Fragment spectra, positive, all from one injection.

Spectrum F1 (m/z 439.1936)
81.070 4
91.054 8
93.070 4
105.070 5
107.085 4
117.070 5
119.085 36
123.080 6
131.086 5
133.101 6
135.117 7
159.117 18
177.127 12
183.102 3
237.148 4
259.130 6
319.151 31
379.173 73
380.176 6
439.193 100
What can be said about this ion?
Ion C20H32NaO9+, likely [M+Na]+ of C20H32O9; structure open. Likely class: Carboxylic acids and derivatives. It comes off at 4.5 min.
Assigned peaks: m/z 81.070 C6H9+; m/z 91.054 C7H7+; m/z 93.070 C7H9+; m/z 105.070 C8H9+; m/z 107.085 C8H11+; m/z 117.070 C9H9+; m/z 119.085 C9H11+; m/z 123.080 C8H11O+; m/z 131.086 C10H11+; m/z 135.117 C10H15+; m/z 159.117 C12H15+; m/z 177.127 C12H17O+; m/z 183.102 C10H15O3+; m/z 237.148 C14H21O3+; m/z 259.130 C14H20NaO3+; m/z 319.151 C16H24NaO5+; m/z 379.173 C18H28NaO7+ loss of C2H4O2; m/z 439.193 precursor

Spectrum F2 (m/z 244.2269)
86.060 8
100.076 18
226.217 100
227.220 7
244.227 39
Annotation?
Ion C14H30NO2+, likely [M+H]+ of C14H29NO2; structure open. It comes off at 4.8 min.
Assigned peaks: m/z 86.060 C4H8NO+; m/z 100.076 C5H10NO+; m/z 226.217 C14H28NO+ loss of H2O; m/z 244.227 precursor

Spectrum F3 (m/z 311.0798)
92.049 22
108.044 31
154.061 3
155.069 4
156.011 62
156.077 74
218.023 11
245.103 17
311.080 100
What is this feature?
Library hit: Sulfadimethoxine; C12H14N4O4S; [M+H]+; COc1cc(NS(=O)(=O)c2ccc(N)cc2)nc(OC)n1. Could also be Sulfadoxine (COc1ncnc(NS(=O)(=O)c2ccc(N)cc2)c1OC). (Benzenoids / Benzene and substituted derivatives). It comes off at 3.6 min.
Assigned peaks: m/z 92.049 C6H6N+; m/z 108.044 C6H6NO+; m/z 154.061 C6H8N3O2+; m/z 156.011 C6H6NO2S+; m/z 156.077 C6H10N3O2+; m/z 218.023 C6H8N3O4S+ loss of C6H7N; m/z 245.103 C12H13N4O2+ loss of H2O2S; m/z 311.080 precursor

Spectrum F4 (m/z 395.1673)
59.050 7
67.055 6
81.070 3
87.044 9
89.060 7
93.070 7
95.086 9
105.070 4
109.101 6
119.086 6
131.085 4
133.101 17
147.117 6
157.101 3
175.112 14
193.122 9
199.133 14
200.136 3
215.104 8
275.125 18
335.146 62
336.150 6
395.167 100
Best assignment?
Ion C18H28NaO8+, likely [M+Na]+ of C18H28O8; structure open. Likely class: Carboxylic acids and derivatives. It comes off at 4.5 min.
Ranked candidates for C18H28O8 [M+Na]+: CC(=O)OC(C)CC(CC(CC1CCCC(=O)O1)OC(C)=O)OC(C)=O (in silico) 0.06; CC(=O)OC(C)C(OC(C)=O)C(OC(C)=O)C1(C)OC(=O)CCC1(C)C 0.04; other 0.90
Assigned peaks: m/z 59.050 C3H7O+; m/z 67.055 C5H7+; m/z 81.070 C6H9+; m/z 87.044 C4H7O2+; m/z 89.060 C4H9O2+; m/z 93.070 C7H9+; m/z 95.086 C7H11+; m/z 105.070 C8H9+; m/z 109.101 C8H13+; m/z 119.086 C9H11+; m/z 131.085 C10H11+; m/z 147.117 C11H15+; m/z 157.101 C12H13+; m/z 175.112 C12H15O+; m/z 193.122 C12H17O2+; m/z 199.133 C11H19O3+; m/z 215.104 C12H16NaO2+; m/z 275.125 C14H20NaO4+; m/z 335.146 C16H24NaO6+ loss of C2H4O2; m/z 395.167 precursor

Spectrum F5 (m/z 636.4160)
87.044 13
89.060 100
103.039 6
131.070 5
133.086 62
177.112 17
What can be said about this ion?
Ion C28H62NO14+, likely [M+NH4]+ of C28H58O14; structure open. Likely class: Organooxygen compounds. It comes off at 3.1 min.
Ranked candidates for C28H58O14 [M+NH4]+: CCOCCOCCOCCOCCOCCOCCOCCOCCOCCOCCOCCOCCOCCO 0.19; OCCOCCOCCOCCOCCOCCOCCCCOCCOCCOCCOCCOCCOCCO (in silico) 0.13; other 0.68
Assigned peaks: m/z 87.044 C4H7O2+; m/z 89.060 C4H9O2+; m/z 103.039 C4H7O3+; m/z 131.070 C6H11O3+; m/z 177.112 C8H17O4+

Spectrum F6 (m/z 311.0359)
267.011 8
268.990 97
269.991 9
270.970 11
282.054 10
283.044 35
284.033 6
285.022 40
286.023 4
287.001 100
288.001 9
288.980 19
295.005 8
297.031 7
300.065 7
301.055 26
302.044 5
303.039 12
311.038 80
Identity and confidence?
Not annotated. It comes off at 4.6 min.

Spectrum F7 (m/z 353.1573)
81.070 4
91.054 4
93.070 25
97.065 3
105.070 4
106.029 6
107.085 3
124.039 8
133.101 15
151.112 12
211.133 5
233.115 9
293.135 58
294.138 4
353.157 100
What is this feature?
Ion C16H26NaO7+, likely [M+Na]+ of C16H26O7; structure open. It comes off at 4.2 min.
Assigned peaks: m/z 81.070 C6H9+; m/z 91.054 C7H7+; m/z 93.070 C7H9+; m/z 97.065 C6H9O+; m/z 105.070 C8H9+; m/z 107.085 C8H11+; m/z 151.112 C10H15O+; m/z 211.133 C12H19O3+; m/z 233.115 C12H18NaO3+; m/z 293.135 C14H22NaO5+ loss of C2H4O2; m/z 353.157 precursor

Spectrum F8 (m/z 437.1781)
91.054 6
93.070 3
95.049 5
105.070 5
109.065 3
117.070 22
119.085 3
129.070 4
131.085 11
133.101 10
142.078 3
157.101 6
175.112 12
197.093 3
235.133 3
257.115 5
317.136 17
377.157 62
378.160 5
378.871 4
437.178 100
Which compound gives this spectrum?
Ion C20H30NaO9+, likely [M+Na]+ of C20H30O9; structure open. Likely class: Carboxylic acids and derivatives. It comes off at 4.4 min.
Assigned peaks: m/z 91.054 C7H7+; m/z 93.070 C7H9+; m/z 95.049 C6H7O+; m/z 105.070 C8H9+; m/z 109.065 C7H9O+; m/z 117.070 C9H9+; m/z 119.085 C9H11+; m/z 129.070 C10H9+; m/z 131.085 C10H11+; m/z 157.101 C12H13+; m/z 175.112 C12H15O+; m/z 197.093 C12H14NaO+; m/z 235.133 C14H19O3+; m/z 257.115 C14H18NaO3+; m/z 317.136 C16H22NaO5+; m/z 377.157 C18H26NaO7+ loss of C2H4O2; m/z 437.178 precursor

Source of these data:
Organism: Homo sapiens
MS platform: Q Exactive
Study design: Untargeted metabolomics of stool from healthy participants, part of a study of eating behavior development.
Sample: clinical group: healthy; material: stool; extract: ethanol-water (9:1); method: C18 RP-UHPLC, Q Exactive, positive mode
Data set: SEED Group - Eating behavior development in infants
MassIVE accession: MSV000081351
